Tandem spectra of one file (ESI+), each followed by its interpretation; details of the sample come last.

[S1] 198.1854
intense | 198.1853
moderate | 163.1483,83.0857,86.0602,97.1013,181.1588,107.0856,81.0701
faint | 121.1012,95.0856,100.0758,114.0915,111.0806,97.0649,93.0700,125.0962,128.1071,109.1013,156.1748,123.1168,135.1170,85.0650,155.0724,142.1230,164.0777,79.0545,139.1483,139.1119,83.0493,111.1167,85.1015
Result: Ion formula C12H24NO+; adduct and structure open. RT 9.7 min.
Annotated peaks: m/z 198.1853 precursor | m/z 181.1588 C12H21O+ | m/z 163.1483 C12H19+ | m/z 156.1748 C10H22N+ | m/z 142.1230 C8H16NO+ | m/z 139.1483 C10H19+ | m/z 139.1119 C9H15O+ | m/z 135.1170 C10H15+ | m/z 128.1071 C7H14NO+ | m/z 125.0962 C8H13O+ | m/z 123.1168 C9H15+ | m/z 114.0915 C6H12NO+ | m/z 111.1167 C8H15+ | m/z 111.0806 C7H11O+ | m/z 109.1013 C8H13+ | m/z 107.0856 C8H11+ | m/z 100.0758 C5H10NO+ | m/z 97.1013 C7H13+ | m/z 97.0649 C6H9O+ | m/z 95.0856 C7H11+ | m/z 93.0700 C7H9+ | m/z 86.0602 C4H8NO+ | m/z 85.1015 C6H13+ | m/z 85.0650 C5H9O+ | m/z 83.0857 C6H11+ | m/z 83.0493 C5H7O+ | m/z 81.0701 C6H9+ | m/z 79.0545 C6H7+

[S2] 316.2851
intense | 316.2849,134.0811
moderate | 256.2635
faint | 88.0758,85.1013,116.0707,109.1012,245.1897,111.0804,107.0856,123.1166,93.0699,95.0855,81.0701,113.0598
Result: Ion formula C18H38NO3+; adduct and structure open. RT 9.6 min.
Annotated peaks: m/z 316.2849 precursor | m/z 256.2635 C16H34NO+ | m/z 134.0811 C5H12NO3+ | m/z 123.1166 C9H15+ | m/z 116.0707 C5H10NO2+ | m/z 113.0598 C6H9O2+ | m/z 111.0804 C7H11O+ | m/z 109.1012 C8H13+ | m/z 107.0856 C8H11+ | m/z 95.0855 C7H11+ | m/z 93.0699 C7H9+ | m/z 88.0758 C4H10NO+ | m/z 85.1013 C6H13+ | m/z 81.0701 C6H9+

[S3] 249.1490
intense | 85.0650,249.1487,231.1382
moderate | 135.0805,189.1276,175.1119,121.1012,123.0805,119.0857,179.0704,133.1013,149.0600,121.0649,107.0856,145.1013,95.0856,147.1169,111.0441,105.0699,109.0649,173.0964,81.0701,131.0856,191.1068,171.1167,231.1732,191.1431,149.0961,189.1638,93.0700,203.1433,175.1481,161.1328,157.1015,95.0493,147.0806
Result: Ion C15H21O3+, likely [M+H]+ of C15H20O3; structure open. RT 9.8 min.
Annotated peaks: m/z 249.1487 precursor | m/z 231.1382 C15H19O2+ | m/z 203.1433 C14H19O+ | m/z 191.1431 C13H19O+ | m/z 191.1068 C12H15O2+ | m/z 189.1276 C13H17O+ | m/z 179.0704 C10H11O3+ | m/z 175.1481 C13H19+ | m/z 175.1119 C12H15O+ | m/z 173.0964 C12H13O+ | m/z 171.1167 C13H15+ | m/z 161.1328 C12H17+ | m/z 157.1015 C12H13+ | m/z 149.0600 C9H9O2+ | m/z 147.1169 C11H15+ | m/z 147.0806 C10H11O+ | m/z 131.0856 C10H11+ | m/z 121.0649 C8H9O+ | m/z 119.0857 C9H11+ | m/z 111.0441 C6H7O2+ | m/z 109.0649 C7H9O+ | m/z 107.0856 C8H11+ | m/z 105.0699 C8H9+ | m/z 95.0856 C7H11+ | m/z 95.0493 C6H7O+ | m/z 93.0700 C7H9+ | m/z 85.0650 C5H9O+ | m/z 81.0701 C6H9+

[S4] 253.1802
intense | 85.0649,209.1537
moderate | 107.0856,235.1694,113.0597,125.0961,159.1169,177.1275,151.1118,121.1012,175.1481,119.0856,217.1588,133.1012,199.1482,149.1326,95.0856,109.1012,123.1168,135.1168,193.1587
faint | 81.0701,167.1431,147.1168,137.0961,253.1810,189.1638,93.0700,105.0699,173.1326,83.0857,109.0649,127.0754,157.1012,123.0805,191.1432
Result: Ion C15H25O3+, likely [M+H]+ of C15H24O3; structure open. RT 9.7 min.
Annotated peaks: m/z 253.1810 precursor | m/z 235.1694 C15H23O2+ | m/z 217.1588 C15H21O+ | m/z 209.1537 C13H21O2+ | m/z 199.1482 C15H19+ | m/z 193.1587 C13H21O+ | m/z 191.1432 C13H19O+ | m/z 189.1638 C14H21+ | m/z 177.1275 C12H17O+ | m/z 175.1481 C13H19+ | m/z 173.1326 C13H17+ | m/z 167.1431 C11H19O+ | m/z 159.1169 C12H15+ | m/z 157.1012 C12H13+ | m/z 151.1118 C10H15O+ | m/z 149.1326 C11H17+ | m/z 147.1168 C11H15+ | m/z 137.0961 C9H13O+ | m/z 135.1168 C10H15+ | m/z 127.0754 C7H11O2+ | m/z 125.0961 C8H13O+ | m/z 123.1168 C9H15+ | m/z 119.0856 C9H11+ | m/z 113.0597 C6H9O2+ | m/z 109.1012 C8H13+ | m/z 109.0649 C7H9O+ | m/z 107.0856 C8H11+ | m/z 105.0699 C8H9+ | m/z 95.0856 C7H11+ | m/z 93.0700 C7H9+ | m/z 85.0649 C5H9O+ | m/z 83.0857 C6H11+ | m/z 81.0701 C6H9+

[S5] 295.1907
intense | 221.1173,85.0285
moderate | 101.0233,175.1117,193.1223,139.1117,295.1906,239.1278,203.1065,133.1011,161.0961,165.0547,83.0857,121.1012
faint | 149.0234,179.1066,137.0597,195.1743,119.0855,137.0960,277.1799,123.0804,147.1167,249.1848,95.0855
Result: Ion C17H27O4+, likely [M+H]+ of C17H26O4; structure open. RT 9.6 min.
Annotated peaks: m/z 295.1906 precursor | m/z 277.1799 C17H25O3+ | m/z 249.1848 C16H25O2+ | m/z 239.1278 C13H19O4+ | m/z 221.1173 C13H17O3+ | m/z 195.1743 C13H23O+ | m/z 193.1223 C12H17O2+ | m/z 179.1066 C11H15O2+ | m/z 175.1117 C12H15O+ | m/z 165.0547 C9H9O3+ | m/z 161.0961 C11H13O+ | m/z 149.0234 C8H5O3+ | m/z 147.1167 C11H15+ | m/z 139.1117 C9H15O+ | m/z 137.0960 C9H13O+ | m/z 137.0597 C8H9O2+ | m/z 119.0855 C9H11+ | m/z 101.0233 C4H5O3+ | m/z 95.0855 C7H11+ | m/z 85.0285 C4H5O2+ | m/z 83.0857 C6H11+

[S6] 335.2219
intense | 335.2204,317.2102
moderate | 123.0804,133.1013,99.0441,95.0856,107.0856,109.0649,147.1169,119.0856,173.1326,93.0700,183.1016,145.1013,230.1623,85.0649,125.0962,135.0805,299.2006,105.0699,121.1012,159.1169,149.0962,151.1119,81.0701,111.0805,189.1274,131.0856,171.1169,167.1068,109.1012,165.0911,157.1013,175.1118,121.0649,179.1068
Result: Ion formula C20H31O4+; adduct and structure open. RT 9.7 min.
Annotated peaks: m/z 335.2204 precursor | m/z 317.2102 C20H29O3+ | m/z 299.2006 C20H27O2+ | m/z 189.1274 C13H17O+ | m/z 183.1016 C10H15O3+ | m/z 179.1068 C11H15O2+ | m/z 175.1118 C12H15O+ | m/z 173.1326 C13H17+ | m/z 171.1169 C13H15+ | m/z 167.1068 C10H15O2+ | m/z 165.0911 C10H13O2+ | m/z 159.1169 C12H15+ | m/z 157.1013 C12H13+ | m/z 151.1119 C10H15O+ | m/z 147.1169 C11H15+ | m/z 131.0856 C10H11+ | m/z 125.0962 C8H13O+ | m/z 121.0649 C8H9O+ | m/z 119.0856 C9H11+ | m/z 111.0805 C7H11O+ | m/z 109.1012 C8H13+ | m/z 109.0649 C7H9O+ | m/z 107.0856 C8H11+ | m/z 105.0699 C8H9+ | m/z 99.0441 C5H7O2+ | m/z 95.0856 C7H11+ | m/z 93.0700 C7H9+ | m/z 85.0649 C5H9O+ | m/z 81.0701 C6H9+

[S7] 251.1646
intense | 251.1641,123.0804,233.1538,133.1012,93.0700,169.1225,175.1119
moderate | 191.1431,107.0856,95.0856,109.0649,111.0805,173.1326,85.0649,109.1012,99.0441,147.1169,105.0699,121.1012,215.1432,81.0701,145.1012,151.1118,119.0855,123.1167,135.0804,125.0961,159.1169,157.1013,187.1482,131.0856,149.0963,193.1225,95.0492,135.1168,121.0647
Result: Ion formula C15H23O3+; adduct and structure open. RT 9.7 min.
Annotated peaks: m/z 251.1641 precursor | m/z 233.1538 C15H21O2+ | m/z 215.1432 C15H19O+ | m/z 193.1225 C12H17O2+ | m/z 191.1431 C13H19O+ | m/z 187.1482 C14H19+ | m/z 175.1119 C12H15O+ | m/z 173.1326 C13H17+ | m/z 169.1225 C10H17O2+ | m/z 159.1169 C12H15+ | m/z 157.1013 C12H13+ | m/z 151.1118 C10H15O+ | m/z 147.1169 C11H15+ | m/z 135.1168 C10H15+ | m/z 131.0856 C10H11+ | m/z 125.0961 C8H13O+ | m/z 123.1167 C9H15+ | m/z 121.0647 C8H9O+ | m/z 119.0855 C9H11+ | m/z 111.0805 C7H11O+ | m/z 109.1012 C8H13+ | m/z 109.0649 C7H9O+ | m/z 107.0856 C8H11+ | m/z 105.0699 C8H9+ | m/z 99.0441 C5H7O2+ | m/z 95.0856 C7H11+ | m/z 95.0492 C6H7O+ | m/z 93.0700 C7H9+ | m/z 85.0649 C5H9O+ | m/z 81.0701 C6H9+

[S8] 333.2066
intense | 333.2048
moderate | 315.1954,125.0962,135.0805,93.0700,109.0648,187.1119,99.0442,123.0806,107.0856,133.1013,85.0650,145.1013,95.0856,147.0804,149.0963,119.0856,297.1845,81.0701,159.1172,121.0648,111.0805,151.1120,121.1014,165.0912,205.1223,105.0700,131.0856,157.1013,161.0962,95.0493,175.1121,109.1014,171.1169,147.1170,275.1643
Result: Ion formula C20H29O4+; adduct and structure open. RT 9.8 min.
Annotated peaks: m/z 333.2048 precursor | m/z 315.1954 C20H27O3+ | m/z 297.1845 C20H25O2+ | m/z 275.1643 C17H23O3+ | m/z 205.1223 C13H17O2+ | m/z 187.1119 C13H15O+ | m/z 175.1121 C12H15O+ | m/z 171.1169 C13H15+ | m/z 165.0912 C10H13O2+ | m/z 161.0962 C11H13O+ | m/z 159.1172 C12H15+ | m/z 157.1013 C12H13+ | m/z 151.1120 C10H15O+ | m/z 147.1170 C11H15+ | m/z 147.0804 C10H11O+ | m/z 131.0856 C10H11+ | m/z 125.0962 C8H13O+ | m/z 121.0648 C8H9O+ | m/z 119.0856 C9H11+ | m/z 111.0805 C7H11O+ | m/z 109.1014 C8H13+ | m/z 109.0648 C7H9O+ | m/z 107.0856 C8H11+ | m/z 105.0700 C8H9+ | m/z 99.0442 C5H7O2+ | m/z 95.0856 C7H11+ | m/z 95.0493 C6H7O+ | m/z 93.0700 C7H9+ | m/z 85.0650 C5H9O+ | m/z 81.0701 C6H9+

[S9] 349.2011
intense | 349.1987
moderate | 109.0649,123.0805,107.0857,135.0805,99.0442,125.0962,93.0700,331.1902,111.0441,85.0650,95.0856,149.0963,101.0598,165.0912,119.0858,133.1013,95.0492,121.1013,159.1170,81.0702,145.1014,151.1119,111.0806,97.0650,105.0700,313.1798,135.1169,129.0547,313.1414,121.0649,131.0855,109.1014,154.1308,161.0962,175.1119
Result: Unassigned. RT 9.8 min.

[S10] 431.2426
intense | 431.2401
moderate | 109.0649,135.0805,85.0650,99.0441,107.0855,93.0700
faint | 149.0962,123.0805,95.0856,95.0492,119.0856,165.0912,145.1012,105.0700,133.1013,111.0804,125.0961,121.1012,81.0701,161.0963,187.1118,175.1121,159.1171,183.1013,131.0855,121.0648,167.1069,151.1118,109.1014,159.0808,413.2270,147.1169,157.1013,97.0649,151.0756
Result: No annotation. RT 9.9 min.

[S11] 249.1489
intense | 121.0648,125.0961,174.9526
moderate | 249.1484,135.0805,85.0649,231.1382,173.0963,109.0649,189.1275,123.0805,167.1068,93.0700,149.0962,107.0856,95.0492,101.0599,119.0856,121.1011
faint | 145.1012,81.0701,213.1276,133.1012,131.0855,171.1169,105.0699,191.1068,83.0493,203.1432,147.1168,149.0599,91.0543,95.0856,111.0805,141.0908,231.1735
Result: Ion formula C15H21O3+; adduct and structure open. RT 9.9 min.
Annotated peaks: m/z 249.1484 precursor | m/z 231.1382 C15H19O2+ | m/z 213.1276 C15H17O+ | m/z 203.1432 C14H19O+ | m/z 191.1068 C12H15O2+ | m/z 189.1275 C13H17O+ | m/z 173.0963 C12H13O+ | m/z 171.1169 C13H15+ | m/z 167.1068 C10H15O2+ | m/z 149.0599 C9H9O2+ | m/z 147.1168 C11H15+ | m/z 141.0908 C8H13O2+ | m/z 131.0855 C10H11+ | m/z 125.0961 C8H13O+ | m/z 121.0648 C8H9O+ | m/z 119.0856 C9H11+ | m/z 111.0805 C7H11O+ | m/z 109.0649 C7H9O+ | m/z 107.0856 C8H11+ | m/z 105.0699 C8H9+ | m/z 101.0599 C5H9O2+ | m/z 95.0856 C7H11+ | m/z 95.0492 C6H7O+ | m/z 93.0700 C7H9+ | m/z 91.0543 C7H7+ | m/z 85.0649 C5H9O+ | m/z 83.0493 C5H7O+ | m/z 81.0701 C6H9+

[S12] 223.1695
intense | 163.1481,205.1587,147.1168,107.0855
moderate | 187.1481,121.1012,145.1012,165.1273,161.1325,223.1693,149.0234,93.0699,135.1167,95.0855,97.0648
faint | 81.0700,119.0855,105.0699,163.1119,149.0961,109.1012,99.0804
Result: Ion formula C14H23O2+; adduct and structure open. RT 9.6 min.
Annotated peaks: m/z 223.1693 precursor | m/z 205.1587 C14H21O+ | m/z 187.1481 C14H19+ | m/z 165.1273 C11H17O+ | m/z 163.1481 C12H19+ | m/z 163.1119 C11H15O+ | m/z 161.1325 C12H17+ | m/z 147.1168 C11H15+ | m/z 135.1167 C10H15+ | m/z 119.0855 C9H11+ | m/z 109.1012 C8H13+ | m/z 107.0855 C8H11+ | m/z 105.0699 C8H9+ | m/z 99.0804 C6H11O+ | m/z 97.0648 C6H9O+ | m/z 95.0855 C7H11+ | m/z 93.0699 C7H9+ | m/z 81.0700 C6H9+

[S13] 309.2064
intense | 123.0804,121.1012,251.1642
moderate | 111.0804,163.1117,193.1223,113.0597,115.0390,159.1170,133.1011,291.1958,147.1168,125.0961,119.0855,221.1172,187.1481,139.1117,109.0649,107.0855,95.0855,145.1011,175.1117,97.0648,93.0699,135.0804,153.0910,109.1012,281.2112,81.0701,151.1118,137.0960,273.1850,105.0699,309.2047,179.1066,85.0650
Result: Ion formula C18H29O4+; adduct and structure open. RT 9.9 min.
Annotated peaks: m/z 309.2047 precursor | m/z 291.1958 C18H27O3+ | m/z 281.2112 C17H29O3+ | m/z 273.1850 C18H25O2+ | m/z 251.1642 C15H23O3+ | m/z 221.1172 C13H17O3+ | m/z 193.1223 C12H17O2+ | m/z 187.1481 C14H19+ | m/z 179.1066 C11H15O2+ | m/z 175.1117 C12H15O+ | m/z 163.1117 C11H15O+ | m/z 159.1170 C12H15+ | m/z 153.0910 C9H13O2+ | m/z 151.1118 C10H15O+ | m/z 147.1168 C11H15+ | m/z 139.1117 C9H15O+ | m/z 137.0960 C9H13O+ | m/z 125.0961 C8H13O+ | m/z 119.0855 C9H11+ | m/z 115.0390 C5H7O3+ | m/z 113.0597 C6H9O2+ | m/z 111.0804 C7H11O+ | m/z 109.1012 C8H13+ | m/z 109.0649 C7H9O+ | m/z 107.0855 C8H11+ | m/z 105.0699 C8H9+ | m/z 97.0648 C6H9O+ | m/z 95.0855 C7H11+ | m/z 93.0699 C7H9+ | m/z 85.0650 C5H9O+ | m/z 81.0701 C6H9+

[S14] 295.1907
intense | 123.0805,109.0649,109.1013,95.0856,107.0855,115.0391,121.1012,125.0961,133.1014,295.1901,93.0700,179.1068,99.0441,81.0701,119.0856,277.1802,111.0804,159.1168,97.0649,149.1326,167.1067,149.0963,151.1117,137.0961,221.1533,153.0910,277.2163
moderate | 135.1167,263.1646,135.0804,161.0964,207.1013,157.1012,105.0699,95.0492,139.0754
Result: Ion formula C17H27O4+; adduct and structure open. RT 9.7 min.
Annotated peaks: m/z 295.1901 precursor | m/z 277.1802 C17H25O3+ | m/z 263.1646 C16H23O3+ | m/z 221.1533 C14H21O2+ | m/z 207.1013 C12H15O3+ | m/z 179.1068 C11H15O2+ | m/z 167.1067 C10H15O2+ | m/z 161.0964 C11H13O+ | m/z 159.1168 C12H15+ | m/z 157.1012 C12H13+ | m/z 153.0910 C9H13O2+ | m/z 151.1117 C10H15O+ | m/z 149.1326 C11H17+ | m/z 139.0754 C8H11O2+ | m/z 137.0961 C9H13O+ | m/z 135.1167 C10H15+ | m/z 125.0961 C8H13O+ | m/z 119.0856 C9H11+ | m/z 115.0391 C5H7O3+ | m/z 111.0804 C7H11O+ | m/z 109.1013 C8H13+ | m/z 109.0649 C7H9O+ | m/z 107.0855 C8H11+ | m/z 105.0699 C8H9+ | m/z 99.0441 C5H7O2+ | m/z 97.0649 C6H9O+ | m/z 95.0856 C7H11+ | m/z 95.0492 C6H7O+ | m/z 93.0700 C7H9+ | m/z 81.0701 C6H9+

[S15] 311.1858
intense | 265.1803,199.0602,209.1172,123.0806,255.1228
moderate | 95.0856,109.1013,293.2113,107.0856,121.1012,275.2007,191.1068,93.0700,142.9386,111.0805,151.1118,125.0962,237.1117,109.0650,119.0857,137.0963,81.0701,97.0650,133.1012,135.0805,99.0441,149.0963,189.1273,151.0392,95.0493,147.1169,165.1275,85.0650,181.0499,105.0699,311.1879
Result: Ion formula C17H27O5+; adduct and structure open. RT 9.8 min.
Annotated peaks: m/z 311.1879 precursor | m/z 265.1803 C16H25O3+ | m/z 255.1228 C13H19O5+ | m/z 237.1117 C13H17O4+ | m/z 209.1172 C12H17O3+ | m/z 199.0602 C9H11O5+ | m/z 191.1068 C12H15O2+ | m/z 189.1273 C13H17O+ | m/z 181.0499 C9H9O4+ | m/z 165.1275 C11H17O+ | m/z 151.1118 C10H15O+ | m/z 151.0392 C8H7O3+ | m/z 147.1169 C11H15+ | m/z 137.0963 C9H13O+ | m/z 125.0962 C8H13O+ | m/z 119.0857 C9H11+ | m/z 111.0805 C7H11O+ | m/z 109.1013 C8H13+ | m/z 109.0650 C7H9O+ | m/z 107.0856 C8H11+ | m/z 105.0699 C8H9+ | m/z 99.0441 C5H7O2+ | m/z 97.0650 C6H9O+ | m/z 95.0856 C7H11+ | m/z 95.0493 C6H7O+ | m/z 93.0700 C7H9+ | m/z 85.0650 C5H9O+ | m/z 81.0701 C6H9+

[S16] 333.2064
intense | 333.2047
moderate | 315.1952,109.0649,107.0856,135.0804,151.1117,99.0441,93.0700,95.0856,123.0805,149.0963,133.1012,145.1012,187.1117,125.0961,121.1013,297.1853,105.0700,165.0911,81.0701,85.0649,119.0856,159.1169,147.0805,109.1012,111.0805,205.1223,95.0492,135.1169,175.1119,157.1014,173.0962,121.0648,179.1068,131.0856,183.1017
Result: Ion formula C20H29O4+; adduct and structure open. RT 9.7 min.
Annotated peaks: m/z 333.2047 precursor | m/z 315.1952 C20H27O3+ | m/z 297.1853 C20H25O2+ | m/z 205.1223 C13H17O2+ | m/z 187.1117 C13H15O+ | m/z 183.1017 C10H15O3+ | m/z 179.1068 C11H15O2+ | m/z 175.1119 C12H15O+ | m/z 173.0962 C12H13O+ | m/z 165.0911 C10H13O2+ | m/z 159.1169 C12H15+ | m/z 157.1014 C12H13+ | m/z 151.1117 C10H15O+ | m/z 147.0805 C10H11O+ | m/z 135.1169 C10H15+ | m/z 131.0856 C10H11+ | m/z 125.0961 C8H13O+ | m/z 121.0648 C8H9O+ | m/z 119.0856 C9H11+ | m/z 111.0805 C7H11O+ | m/z 109.1012 C8H13+ | m/z 109.0649 C7H9O+ | m/z 107.0856 C8H11+ | m/z 105.0700 C8H9+ | m/z 99.0441 C5H7O2+ | m/z 95.0856 C7H11+ | m/z 95.0492 C6H7O+ | m/z 93.0700 C7H9+ | m/z 85.0649 C5H9O+ | m/z 81.0701 C6H9+

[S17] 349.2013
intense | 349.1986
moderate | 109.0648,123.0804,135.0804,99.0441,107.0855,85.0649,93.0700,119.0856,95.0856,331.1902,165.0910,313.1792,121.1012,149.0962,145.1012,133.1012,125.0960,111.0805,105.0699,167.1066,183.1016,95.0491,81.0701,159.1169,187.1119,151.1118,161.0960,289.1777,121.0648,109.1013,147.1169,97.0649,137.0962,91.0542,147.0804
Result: Not annotated. RT 9.7 min.

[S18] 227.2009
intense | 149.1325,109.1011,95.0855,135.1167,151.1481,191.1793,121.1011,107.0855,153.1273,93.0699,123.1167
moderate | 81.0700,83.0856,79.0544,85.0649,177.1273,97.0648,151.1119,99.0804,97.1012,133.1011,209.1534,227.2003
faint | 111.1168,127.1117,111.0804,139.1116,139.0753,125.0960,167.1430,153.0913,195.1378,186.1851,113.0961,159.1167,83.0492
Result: Ion formula C14H27O2+; adduct and structure open. RT 9.7 min.
Annotated peaks: m/z 227.2003 precursor | m/z 191.1793 C14H23+ | m/z 167.1430 C11H19O+ | m/z 153.1273 C10H17O+ | m/z 151.1481 C11H19+ | m/z 149.1325 C11H17+ | m/z 139.1116 C9H15O+ | m/z 127.1117 C8H15O+ | m/z 125.0960 C8H13O+ | m/z 123.1167 C9H15+ | m/z 113.0961 C7H13O+ | m/z 111.1168 C8H15+ | m/z 111.0804 C7H11O+ | m/z 109.1011 C8H13+ | m/z 107.0855 C8H11+ | m/z 99.0804 C6H11O+ | m/z 97.1012 C7H13+ | m/z 97.0648 C6H9O+ | m/z 95.0855 C7H11+ | m/z 93.0699 C7H9+ | m/z 85.0649 C5H9O+ | m/z 83.0856 C6H11+ | m/z 83.0492 C5H7O+ | m/z 81.0700 C6H9+ | m/z 79.0544 C6H7+

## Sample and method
Source given for the study: environmental samples
Acquired on: Q Exactive
Preparation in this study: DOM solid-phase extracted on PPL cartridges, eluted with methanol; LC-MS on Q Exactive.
Setting: water depth 12 m
Material: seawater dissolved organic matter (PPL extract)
Extract: PPL solid-phase extraction, methanol
Dataset: DOM - Patagonia Fjord
Tags: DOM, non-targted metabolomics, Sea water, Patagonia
